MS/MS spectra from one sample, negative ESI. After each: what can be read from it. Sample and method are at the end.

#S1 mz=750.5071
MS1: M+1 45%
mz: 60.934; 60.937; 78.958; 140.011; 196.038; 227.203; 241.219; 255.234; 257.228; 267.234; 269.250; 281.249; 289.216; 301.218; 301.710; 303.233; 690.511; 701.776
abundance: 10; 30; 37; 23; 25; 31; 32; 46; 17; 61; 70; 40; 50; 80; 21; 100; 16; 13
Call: Level 3: PE 37:5 | C42H74NO8P | [M-H]-. Sum composition; the individual chains are not resolved. RT = 9.7 min

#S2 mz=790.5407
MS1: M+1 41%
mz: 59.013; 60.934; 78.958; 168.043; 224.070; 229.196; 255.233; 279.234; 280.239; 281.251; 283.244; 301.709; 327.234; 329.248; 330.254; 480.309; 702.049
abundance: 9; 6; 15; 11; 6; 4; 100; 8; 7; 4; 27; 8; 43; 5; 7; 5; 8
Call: C45H77NO8P-; most likely C45H78NO8P as [M-H]-. No structure assigned. Likely class: Glycerophospholipids. (p = 0.97). RT = 9.7 min.
Ranked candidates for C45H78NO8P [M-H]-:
  22% PE-NMe2(16:0/22:6(4Z,7Z,10Z,13Z,16Z,19Z)), CCC=CCC=CCC=CCC=CCC=CCC=CCCC(=O)OC(COC(=O)CCCCCCCCCCCCCCC)COP(=O)(O)OCCN(C)C
  17% PE-NMe2(22:6(4Z,7Z,10Z,13Z,16Z,19Z)/16:0), CCC=CCC=CCC=CCC=CCC=CCC=CCCC(=O)OCC(COP(=O)(O)OCCN(C)C)OC(=O)CCCCCCCCCCCCCCC
  61% none of these

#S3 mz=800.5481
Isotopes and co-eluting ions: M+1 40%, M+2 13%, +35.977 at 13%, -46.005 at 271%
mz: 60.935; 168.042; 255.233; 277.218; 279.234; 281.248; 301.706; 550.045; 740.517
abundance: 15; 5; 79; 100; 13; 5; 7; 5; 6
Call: Peaks explained: 279.234 C18H31O2-, 277.218 C18H29O2-, 255.233 C16H31O2-. Ion formula C43H79NO10P-; adduct and structure open. (p = 1.00). RT = 9.7 min

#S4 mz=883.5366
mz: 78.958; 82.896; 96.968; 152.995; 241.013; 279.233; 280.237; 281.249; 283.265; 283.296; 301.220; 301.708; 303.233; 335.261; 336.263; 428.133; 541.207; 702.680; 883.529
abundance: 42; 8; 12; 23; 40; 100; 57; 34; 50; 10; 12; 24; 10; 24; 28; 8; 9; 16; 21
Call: C47H80O13P-; most likely C47H81O13P as [M-H]-. No structure assigned. (p = 0.91). RT = 9.8 min

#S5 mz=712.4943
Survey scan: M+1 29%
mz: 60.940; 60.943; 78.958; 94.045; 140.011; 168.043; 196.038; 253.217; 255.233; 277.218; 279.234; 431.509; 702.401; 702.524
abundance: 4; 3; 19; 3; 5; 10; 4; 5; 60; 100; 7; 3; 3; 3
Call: Main product ions: 279.234 C18H31O2-, 277.218 C18H29O2-, 255.233 C16H31O2-. Lipid: PE 16:0_18:3 (C39H72NO8P, [M-H]-). Double-bond positions are not determined. RT = 9.8 min

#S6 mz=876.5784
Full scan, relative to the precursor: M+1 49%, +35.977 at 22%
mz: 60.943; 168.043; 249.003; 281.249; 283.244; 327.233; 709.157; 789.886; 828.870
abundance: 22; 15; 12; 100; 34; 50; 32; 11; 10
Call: Fragments: 327.233 C15H36O5P-, 283.244 C21H31-, 281.249 C18H33O2-, 249.003 C4H10O10P-. C49H83NO10P-; most likely C48H82NO8P as [M+HCOO]-. No structure assigned. Likely class: Glycerophospholipids. (p = 0.91). RT = 9.8 min

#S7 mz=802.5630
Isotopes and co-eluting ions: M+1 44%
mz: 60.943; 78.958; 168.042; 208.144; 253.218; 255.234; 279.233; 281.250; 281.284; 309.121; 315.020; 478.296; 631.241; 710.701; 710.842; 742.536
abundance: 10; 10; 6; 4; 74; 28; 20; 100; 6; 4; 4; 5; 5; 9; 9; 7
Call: Fragments: 478.296 C23H45NO7P-, 281.250 C18H33O2-, 279.233 C18H31O2-, 255.234 C16H31O2-, 253.218 C16H29O2-. C43H81NO10P-; most likely C42H80NO8P as [M+HCOO]-. No structure assigned. Likely class: Glycerophospholipids. (p = 0.95). RT = 9.8 min

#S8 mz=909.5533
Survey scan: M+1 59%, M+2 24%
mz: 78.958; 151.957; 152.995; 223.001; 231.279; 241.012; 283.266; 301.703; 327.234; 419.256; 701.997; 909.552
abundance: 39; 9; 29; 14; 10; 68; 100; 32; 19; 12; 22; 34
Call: Fragments are those of a phosphatidylinositol. Mass fits PI 18:0_22:6, C49H83O13P, as [M-H]-. Double-bond positions are not determined. RT = 9.9 min

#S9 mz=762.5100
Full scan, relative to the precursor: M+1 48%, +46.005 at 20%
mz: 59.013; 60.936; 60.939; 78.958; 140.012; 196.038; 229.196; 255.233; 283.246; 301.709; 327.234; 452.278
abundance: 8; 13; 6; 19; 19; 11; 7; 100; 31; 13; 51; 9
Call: Assigned ions: 327.234 C22H31O2-, 255.233 C16H31O2-. [M-H]- of PE 16:0_22:6, C43H74NO8P (rule-based lipid annotation). Double-bond positions are not determined. RT = 10.0 min

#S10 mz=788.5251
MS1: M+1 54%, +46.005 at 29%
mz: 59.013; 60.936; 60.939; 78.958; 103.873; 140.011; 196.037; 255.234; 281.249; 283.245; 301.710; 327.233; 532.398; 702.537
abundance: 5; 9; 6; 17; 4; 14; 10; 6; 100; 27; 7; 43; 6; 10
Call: C45H75NO8P-; most likely C45H76NO8P as [M-H]-. No structure assigned. (p = 0.97). RT = 10.0 min

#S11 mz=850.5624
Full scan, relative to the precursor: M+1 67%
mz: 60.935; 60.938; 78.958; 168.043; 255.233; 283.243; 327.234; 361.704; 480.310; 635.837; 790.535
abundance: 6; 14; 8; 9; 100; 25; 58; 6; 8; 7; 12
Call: Lipid PC 38:6 (C46H80NO8P, [M+HCOO]-); chains and positions are not fixed. (p = 0.91). RT = 10.0 min

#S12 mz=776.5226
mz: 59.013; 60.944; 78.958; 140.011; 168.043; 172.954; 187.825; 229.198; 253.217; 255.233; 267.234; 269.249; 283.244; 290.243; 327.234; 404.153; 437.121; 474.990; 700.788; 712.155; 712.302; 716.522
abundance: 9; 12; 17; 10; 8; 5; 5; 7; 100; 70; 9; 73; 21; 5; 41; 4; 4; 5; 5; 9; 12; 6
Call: Fragments: 269.249 C17H33O2-, 255.233 C16H31O2-, 253.217 C16H29O2-. C44H75NO8P-; most likely C44H76NO8P as [M-H]-. No structure assigned. (p = 0.96). RT = 10.0 min

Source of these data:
Sample origin: Danio rerio
Acquired on: Thermo Q Exactive HF-X Orbitrap
Preparation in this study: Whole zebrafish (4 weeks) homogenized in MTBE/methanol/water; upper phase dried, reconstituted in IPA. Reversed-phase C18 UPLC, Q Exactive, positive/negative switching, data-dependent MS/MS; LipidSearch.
This injection: method: reversed phase C18, positive/negative switching, lipidomics; genotype: wild type; time: 4 weeks; material: muscle; chromatography: Reversed phase; ACQUITY UPLC BEH C18 (100 x 2.1mm,1.7um)
Project: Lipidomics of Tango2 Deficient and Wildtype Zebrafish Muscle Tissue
